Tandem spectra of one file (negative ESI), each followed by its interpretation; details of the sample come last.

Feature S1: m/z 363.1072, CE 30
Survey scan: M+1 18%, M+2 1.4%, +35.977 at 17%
{68.9060, 3%}
{108.0199, 4%}
{123.0430, 6%} = C7H7O2-
{149.0225, 4%} = C8H5O3-
{150.0303, 26%}
{152.0095, 16%}
{164.0473, 4%}
{165.0540, 100%} = C9H9O3-
{167.0333, 81%} = C8H7O4-
{180.0418, 9%}
{195.0648, 45%} = C10H11O4-
{256.0739, 5%}
{271.0956, 3%}
{315.0493, 3%}
{315.0841, 21%} = C17H15O6- loss of CH4O2
-> The ion is C18H19O8-. (p = 1.00). RT = 124 s

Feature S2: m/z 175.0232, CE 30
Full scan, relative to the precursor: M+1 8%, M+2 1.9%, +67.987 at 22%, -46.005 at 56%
{59.0122, 25%} = C2H3O2-
{71.0122, 32%} = C3H3O2-
{87.0070, 45%} = C3H3O3- loss of C3H4O3
{115.0019, 100%} = C4H3O4- loss of C2H4O2
{175.0231, 36%} = C6H7O6- (precursor)
-> Neutral formula C6H8O6 ([M-H]-); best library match Ascorbic acid, SMILES O=C1OC(C(O)CO)C(O)=C1O. Ambiguous: OCC(O)c1oc(O)c(O)c1O fits too. RT = 93 s

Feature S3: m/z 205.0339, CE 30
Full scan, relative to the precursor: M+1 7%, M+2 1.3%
{59.0122, 70%} = C2H3O2-
{71.0122, 69%} = C3H3O2-
{72.9915, 34%} = C2HO3-
{75.0071, 35%} = C2H3O3-
{87.0071, 27%} = C3H3O3-
{99.0071, 30%} = C4H3O3-
{101.0227, 7%} = C4H5O3-
{111.0070, 11%} = C5H3O3- loss of C2H6O4
{115.0020, 100%} = C4H3O4- loss of C3H6O3
{117.0178, 11%} = C4H5O4- loss of C3H4O3
{124.9866, 10%}
{127.0019, 8%} = C5H3O4- loss of C2H6O3
{129.0174, 12%} = C5H5O4- loss of C2H4O3
{142.9968, 29%} = C5H3O5- loss of C2H6O2
{145.0126, 16%} = C5H5O5- loss of C2H4O2
{154.9966, 16%}
{173.0074, 7%} = C6H5O6- loss of CH4O
{175.0230, 12%} = C6H7O6- loss of CH2O
-> The ion is C7H9O7-. (p = 1.00). RT = 97 s

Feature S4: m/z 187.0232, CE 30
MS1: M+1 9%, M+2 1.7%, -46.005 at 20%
{55.0173, 4%}
{71.0120, 6%} = C3H3O2-
{83.0122, 9%} = C4H3O2-
{99.0071, 100%} = C4H3O3- loss of C3H4O3
{99.9240, 6%}
{125.0956, 46%}
{126.0987, 18%}
{127.0019, 24%} = C5H3O4- loss of C2H4O2
{136.9863, 9%}
{169.0128, 13%} = C7H5O5- loss of H2O
{173.0079, 7%} = C6H5O6- loss of CH2
{187.0235, 13%} = C7H7O6- (precursor)
-> The ion is C7H7O6-. (p = 1.00). RT = 92 s

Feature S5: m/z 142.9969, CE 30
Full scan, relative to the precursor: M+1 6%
{53.0014, 12%} = C3HO- loss of C2H2O4
{71.0121, 23%} = C3H3O2- loss of C2O3
{124.9863, 24%}
{142.9970, 100%} = C5H3O5- (precursor)
-> The ion is C5H3O5-. May be an in-source fragment. (p = 0.91). RT = 105 s

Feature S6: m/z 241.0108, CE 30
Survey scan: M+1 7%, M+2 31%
{99.0073, 17%} = C4H3O3-
{102.1234, 15%}
{119.0721, 15%}
{129.0174, 100%} = C5H5O4-
{176.1654, 15%}
{191.0166, 22%} = C6H7O7- loss of CH3Cl
-> C7H10ClO7-; most likely C7H10O7 as [M+Cl]-. No structure assigned. Another ion of the same compound would help confirm this. (p = 0.90). RT = 93 s

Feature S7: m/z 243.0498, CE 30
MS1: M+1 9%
{57.0330, 54%} = C3H5O-
{85.0279, 22%} = C4H5O2-
{113.0226, 41%} = C5H5O3-
{129.0175, 100%} = C5H5O4-
{154.1739, 7%}
{180.0408, 9%}
{195.0643, 10%}
-> Ion formula probably C10H11O7-. (p = 0.68). RT = 129 s

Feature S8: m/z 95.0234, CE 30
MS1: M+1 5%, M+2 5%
{67.0285, 52%} = C3H3N2- loss of CO
{76.9682, 2%}
{95.0234, 100%} = C4H3N2O- (precursor)
-> C4H3N2O-; most likely C4H4N2O as [M-H]-. No structure assigned. (p = 0.97). RT = 93 s.
Structure candidates for C4H4N2O [M-H]-, most likely first: 1H-imidazole-5-carbaldehyde, O=Cc1cnc[nH]1 13%; 2-Hydroxypyrazine, O=c1cncc[nH]1 6%; not listed 81%

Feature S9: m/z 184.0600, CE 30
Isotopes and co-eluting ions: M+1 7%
{59.0122, 40%} = C2H3O2-
{71.0121, 6%} = C3H3O2-
{96.0419, 5%}
{112.0387, 71%} = C5H6NO2- loss of C3H4O2
{122.0592, 5%} = C7H8NO- loss of CH2O3
{124.0387, 61%} = C6H6NO2- loss of C2H4O2
{140.0698, 32%} = C7H10NO2- loss of CO2
{184.0601, 100%} = C8H10NO4- (precursor)
-> The ion is C8H10NO4-. (p = 1.00). RT = 108 s

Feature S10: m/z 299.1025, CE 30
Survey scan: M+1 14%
{144.9015, 1%}
{239.0809, 14%} = C14H11N2O2- loss of C2H4O2
{257.0914, 10%} = C14H13N2O3- loss of C2H2O
{281.0927, 11%} = C16H13N2O3- loss of H2O
{299.1024, 100%} = C16H15N2O4- (precursor)
-> The ion is C16H15N2O4-. Class: Benzene and substituted derivatives. (p = 1.00). RT = 114 s

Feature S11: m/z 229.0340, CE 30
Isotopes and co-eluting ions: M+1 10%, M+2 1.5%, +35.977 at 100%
{83.0122, 5%} = C4H3O2-
{113.0227, 100%} = C5H5O3-
{139.0019, 19%}
{151.0025, 4%}
{157.0128, 4%} = C6H5O5- loss of C3H4O2
{229.0340, 7%} = C9H9O7- (precursor)
-> Ion formula probably C9H9O7-. (p = 0.73). RT = 109 s

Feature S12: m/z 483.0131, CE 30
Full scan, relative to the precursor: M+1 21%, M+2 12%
{150.0543, 41%} = C8H8NO2-
{230.0115, 100%}
-> The ion is C16H16N2NaO10S2-. Another ion of the same compound would help confirm this. (p = 0.97). RT = 102 s

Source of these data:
Organism or sample type: Homo sapiens
MS platform: Thermo Q Exactive Plus Orbitrap
Material: jejunum lumen supernatant
Method: HILIC, negative mode
Time: time point 6
Sample: factor: Time point 6
Study: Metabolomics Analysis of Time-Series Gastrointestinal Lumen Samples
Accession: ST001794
